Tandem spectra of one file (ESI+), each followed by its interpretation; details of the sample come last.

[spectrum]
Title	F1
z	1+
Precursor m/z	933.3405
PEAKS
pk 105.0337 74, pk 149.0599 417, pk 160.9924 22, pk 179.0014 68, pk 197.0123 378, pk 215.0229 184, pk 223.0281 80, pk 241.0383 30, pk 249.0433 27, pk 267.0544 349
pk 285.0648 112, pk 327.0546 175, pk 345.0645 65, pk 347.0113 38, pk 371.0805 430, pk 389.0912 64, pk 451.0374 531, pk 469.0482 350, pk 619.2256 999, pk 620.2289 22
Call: No confident match or formula. Observed at 292 s.

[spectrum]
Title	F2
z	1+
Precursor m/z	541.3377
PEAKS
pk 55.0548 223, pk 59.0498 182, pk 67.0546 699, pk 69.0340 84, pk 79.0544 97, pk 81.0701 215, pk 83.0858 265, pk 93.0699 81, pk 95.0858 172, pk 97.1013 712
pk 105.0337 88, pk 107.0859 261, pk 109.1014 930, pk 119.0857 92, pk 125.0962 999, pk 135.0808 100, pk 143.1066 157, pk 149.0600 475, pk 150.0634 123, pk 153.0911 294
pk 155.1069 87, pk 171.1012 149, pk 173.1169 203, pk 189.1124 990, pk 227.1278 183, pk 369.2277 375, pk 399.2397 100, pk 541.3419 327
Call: Level 4: C29H49O9+. Observed at 297 s.
Fragment ions: 541.3419: precursor | 369.2277: C20H33O6+ | 227.1278: C12H19O4+ | 189.1124: C9H17O4+ | 173.1169: C9H17O3+ | 171.1012: C9H15O3+ | 155.1069: C9H15O2+ | 153.0911: C9H13O2+ | 149.0600: C9H9O2+ | 143.1066: C8H15O2+ | 135.0808: C9H11O+ | 125.0962: C8H13O+ | 119.0857: C9H11+ | 109.1014: C8H13+ | 107.0859: C8H11+ | 105.0337: C7H5O+ | 97.1013: C7H13+ | 95.0858: C7H11+ | 93.0699: C7H9+ | 83.0858: C6H11+ | 81.0701: C6H9+ | 79.0544: C6H7+ | 69.0340: C4H5O+ | 67.0546: C5H7+ | 59.0498: C3H7O+ | 55.0548: C4H7+

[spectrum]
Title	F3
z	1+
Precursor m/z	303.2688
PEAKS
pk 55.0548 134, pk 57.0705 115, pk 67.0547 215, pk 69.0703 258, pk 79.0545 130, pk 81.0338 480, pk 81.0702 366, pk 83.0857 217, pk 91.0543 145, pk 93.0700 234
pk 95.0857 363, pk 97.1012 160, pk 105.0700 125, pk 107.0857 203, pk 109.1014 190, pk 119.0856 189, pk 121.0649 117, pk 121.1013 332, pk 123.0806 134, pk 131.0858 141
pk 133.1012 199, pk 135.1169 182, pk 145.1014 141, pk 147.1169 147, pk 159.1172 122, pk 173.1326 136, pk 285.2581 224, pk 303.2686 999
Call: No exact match. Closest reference: FA 20:3 ([M+H-H2O]+ 289.2526), shifted by +14.0157 (+CH2). That gives C21H35O+. Likely change: one more CH2 (methylated form or homolog). The scaffold is a hypothesis. Observed at 388 s.
Fragment ions: 303.2686: precursor | 285.2581: C21H33+ (H2O lost) | 173.1326: C13H17+ | 159.1172: C12H15+ | 147.1169: C11H15+ | 145.1014: C11H13+ | 135.1169: C10H15+ | 133.1012: C10H13+ | 131.0858: C10H11+ | 121.1013: C9H13+ | 119.0856: C9H11+ | 109.1014: C8H13+ | 107.0857: C8H11+ | 105.0700: C8H9+ | 97.1012: C7H13+ | 95.0857: C7H11+ | 93.0700: C7H9+ | 91.0543: C7H7+ | 83.0857: C6H11+ | 81.0702: C6H9+ | 79.0545: C6H7+ | 69.0703: C5H9+ | 67.0547: C5H7+ | 57.0705: C4H9+ | 55.0548: C4H7+

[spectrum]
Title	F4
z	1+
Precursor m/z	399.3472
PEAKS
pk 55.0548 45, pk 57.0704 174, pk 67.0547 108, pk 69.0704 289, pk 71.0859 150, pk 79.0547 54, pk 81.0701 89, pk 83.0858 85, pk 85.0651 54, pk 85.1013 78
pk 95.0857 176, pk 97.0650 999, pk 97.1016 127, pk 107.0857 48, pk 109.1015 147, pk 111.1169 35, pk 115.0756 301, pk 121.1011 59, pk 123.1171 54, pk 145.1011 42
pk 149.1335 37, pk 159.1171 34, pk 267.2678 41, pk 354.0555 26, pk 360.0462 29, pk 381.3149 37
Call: C24H47O4+; most likely C24H46O4 as [M+H]+. No structure assigned. Observed at 409 s.
Fragment ions: 267.2678: C18H35O+ | 145.1011: C11H13+ | 123.1171: C9H15+ | 121.1011: C9H13+ | 115.0756: C6H11O2+ | 109.1015: C8H13+ | 107.0857: C8H11+ | 97.1016: C7H13+ | 97.0650: C6H9O+ | 95.0857: C7H11+ | 85.1013: C6H13+ | 85.0651: C5H9O+ | 83.0858: C6H11+ | 81.0701: C6H9+ | 79.0547: C6H7+ | 71.0859: C5H11+ | 69.0704: C5H9+ | 67.0547: C5H7+ | 57.0704: C4H9+ | 55.0548: C4H7+

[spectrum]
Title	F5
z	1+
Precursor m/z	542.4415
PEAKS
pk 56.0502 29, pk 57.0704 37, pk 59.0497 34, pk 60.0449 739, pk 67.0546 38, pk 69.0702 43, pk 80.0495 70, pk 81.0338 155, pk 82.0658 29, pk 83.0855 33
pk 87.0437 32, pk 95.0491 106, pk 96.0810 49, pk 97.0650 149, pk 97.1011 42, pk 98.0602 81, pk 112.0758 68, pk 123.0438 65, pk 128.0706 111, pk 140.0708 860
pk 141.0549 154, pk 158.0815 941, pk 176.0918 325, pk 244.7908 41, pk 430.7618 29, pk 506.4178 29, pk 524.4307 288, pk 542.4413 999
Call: Ion formula probably C31H60NO6+. Observed at 418 s.
Fragment ions: 542.4413: precursor | 524.4307: C31H58NO5+ (H2O lost) | 176.0918: C7H14NO4+ | 158.0815: C7H12NO3+ | 141.0549: C7H9O3+ | 140.0708: C7H10NO2+ | 128.0706: C6H10NO2+ | 123.0438: C7H7O2+ | 112.0758: C6H10NO+ | 98.0602: C5H8NO+ | 97.1011: C7H13+ | 97.0650: C6H9O+ | 96.0810: C6H10N+ | 95.0491: C6H7O+ | 81.0338: C5H5O+ | 80.0495: C5H6N+ | 69.0702: C5H9+ | 67.0546: C5H7+ | 60.0449: C2H6NO+

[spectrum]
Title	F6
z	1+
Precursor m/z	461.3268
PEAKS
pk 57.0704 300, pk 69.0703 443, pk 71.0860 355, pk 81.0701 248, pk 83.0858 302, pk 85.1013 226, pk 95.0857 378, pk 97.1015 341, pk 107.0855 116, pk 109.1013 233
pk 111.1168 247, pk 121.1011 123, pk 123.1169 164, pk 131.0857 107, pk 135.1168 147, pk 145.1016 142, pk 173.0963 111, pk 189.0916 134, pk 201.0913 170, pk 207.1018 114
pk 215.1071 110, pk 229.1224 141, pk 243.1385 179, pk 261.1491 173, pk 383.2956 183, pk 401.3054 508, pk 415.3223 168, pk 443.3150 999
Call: Composition C28H45O5+; not identified further. Observed at 399 s.
Fragment ions: 443.3150: C28H43O4+ (H2O lost) | 415.3223: C27H43O3+ (CH2O2 lost) | 401.3054: C26H41O3+ (C2H4O2 lost) | 383.2956: C26H39O2+ (C2H6O3 lost) | 261.1491: C16H21O3+ | 243.1385: C16H19O2+ | 229.1224: C15H17O2+ | 215.1071: C14H15O2+ | 207.1018: C12H15O3+ | 201.0913: C13H13O2+ | 189.0916: C12H13O2+ | 173.0963: C12H13O+ | 145.1016: C11H13+ | 135.1168: C10H15+ | 131.0857: C10H11+ | 123.1169: C9H15+ | 121.1011: C9H13+ | 111.1168: C8H15+ | 109.1013: C8H13+ | 107.0855: C8H11+ | 97.1015: C7H13+ | 95.0857: C7H11+ | 85.1013: C6H13+ | 83.0858: C6H11+ | 81.0701: C6H9+ | 71.0860: C5H11+ | 69.0703: C5H9+ | 57.0704: C4H9+

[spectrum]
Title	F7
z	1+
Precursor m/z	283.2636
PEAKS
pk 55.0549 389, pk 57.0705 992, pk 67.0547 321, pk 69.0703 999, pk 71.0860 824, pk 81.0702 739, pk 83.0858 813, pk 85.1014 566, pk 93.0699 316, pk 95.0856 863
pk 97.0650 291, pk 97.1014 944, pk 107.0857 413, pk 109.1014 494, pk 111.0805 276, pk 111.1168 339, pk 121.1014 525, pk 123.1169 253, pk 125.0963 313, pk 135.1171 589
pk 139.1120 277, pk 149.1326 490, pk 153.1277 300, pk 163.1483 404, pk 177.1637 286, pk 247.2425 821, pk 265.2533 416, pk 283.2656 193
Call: Composition C18H35O2+; not identified further. May be an in-source fragment. Observed at 406 s.
Fragment ions: 283.2656: precursor | 265.2533: C18H33O+ (H2O lost) | 247.2425: C18H31+ (2 H2O lost) | 153.1277: C10H17O+ | 149.1326: C11H17+ | 139.1120: C9H15O+ | 135.1171: C10H15+ | 125.0963: C8H13O+ | 123.1169: C9H15+ | 121.1014: C9H13+ | 111.1168: C8H15+ | 111.0805: C7H11O+ | 109.1014: C8H13+ | 107.0857: C8H11+ | 97.1014: C7H13+ | 97.0650: C6H9O+ | 95.0856: C7H11+ | 93.0699: C7H9+ | 85.1014: C6H13+ | 83.0858: C6H11+ | 81.0702: C6H9+ | 71.0860: C5H11+ | 69.0703: C5H9+ | 67.0547: C5H7+ | 57.0705: C4H9+ | 55.0549: C4H7+

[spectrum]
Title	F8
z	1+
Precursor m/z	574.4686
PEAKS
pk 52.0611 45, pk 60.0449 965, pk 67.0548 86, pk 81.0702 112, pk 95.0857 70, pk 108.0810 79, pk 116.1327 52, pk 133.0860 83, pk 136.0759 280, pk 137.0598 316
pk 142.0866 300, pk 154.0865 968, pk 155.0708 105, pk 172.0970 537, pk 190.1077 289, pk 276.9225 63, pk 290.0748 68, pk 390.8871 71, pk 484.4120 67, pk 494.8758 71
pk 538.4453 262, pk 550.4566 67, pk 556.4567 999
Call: Best formula C32H63NO7 as [M+H]+; not identified further. Observed at 398 s.
Fragment ions: 556.4567: C32H62NO6+ (H2O lost) | 190.1077: C8H16NO4+ | 172.0970: C8H14NO3+ | 155.0708: C8H11O3+ | 154.0865: C8H12NO2+ | 142.0866: C7H12NO2+ | 137.0598: C8H9O2+ | 136.0759: C8H10NO+ | 108.0810: C7H10N+ | 95.0857: C7H11+ | 81.0702: C6H9+ | 67.0548: C5H7+ | 60.0449: C2H6NO+

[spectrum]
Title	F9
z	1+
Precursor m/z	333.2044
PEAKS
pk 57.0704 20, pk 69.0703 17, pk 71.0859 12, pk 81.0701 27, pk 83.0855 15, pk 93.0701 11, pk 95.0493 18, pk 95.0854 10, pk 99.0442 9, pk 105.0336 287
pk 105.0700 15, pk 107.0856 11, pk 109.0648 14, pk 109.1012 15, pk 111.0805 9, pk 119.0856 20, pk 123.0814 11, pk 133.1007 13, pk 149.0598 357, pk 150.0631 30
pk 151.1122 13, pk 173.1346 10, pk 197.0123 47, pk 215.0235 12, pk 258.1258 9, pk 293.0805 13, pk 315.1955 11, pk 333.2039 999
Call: Composition C18H30NaO4+; not identified further. This ion alone may not settle the call. Observed at 298 s.
Fragment ions: 333.2039: precursor | 149.0598: C9H9O2+ | 119.0856: C9H11+ | 109.1012: C8H13+ | 105.0700: C8H9+ | 105.0336: C7H5O+ | 95.0493: C6H7O+ | 83.0855: C6H11+ | 81.0701: C6H9+ | 69.0703: C5H9+ | 57.0704: C4H9+

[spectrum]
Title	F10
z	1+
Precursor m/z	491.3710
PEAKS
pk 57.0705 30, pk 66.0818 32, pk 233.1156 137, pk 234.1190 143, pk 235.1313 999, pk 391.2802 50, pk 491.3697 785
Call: C28H52NaO5+; most likely C28H52O5 as [M+Na]+. No structure assigned. Observed at 433 s.
Fragment ions: 491.3697: precursor | 235.1313: C12H20NaO3+ | 233.1156: C12H18NaO3+

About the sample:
Sample origin: Homo sapiens
Instrument: Q Exactive
Method: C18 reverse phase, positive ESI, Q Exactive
Clinical group: Staphylococcus aureus device infection
Time: day 22
Extract: ethanol-water (9:1)
Material: feces swab
Treatment: bacteriophage therapy with antibiotics
Dataset: Bacteriophage
Tags: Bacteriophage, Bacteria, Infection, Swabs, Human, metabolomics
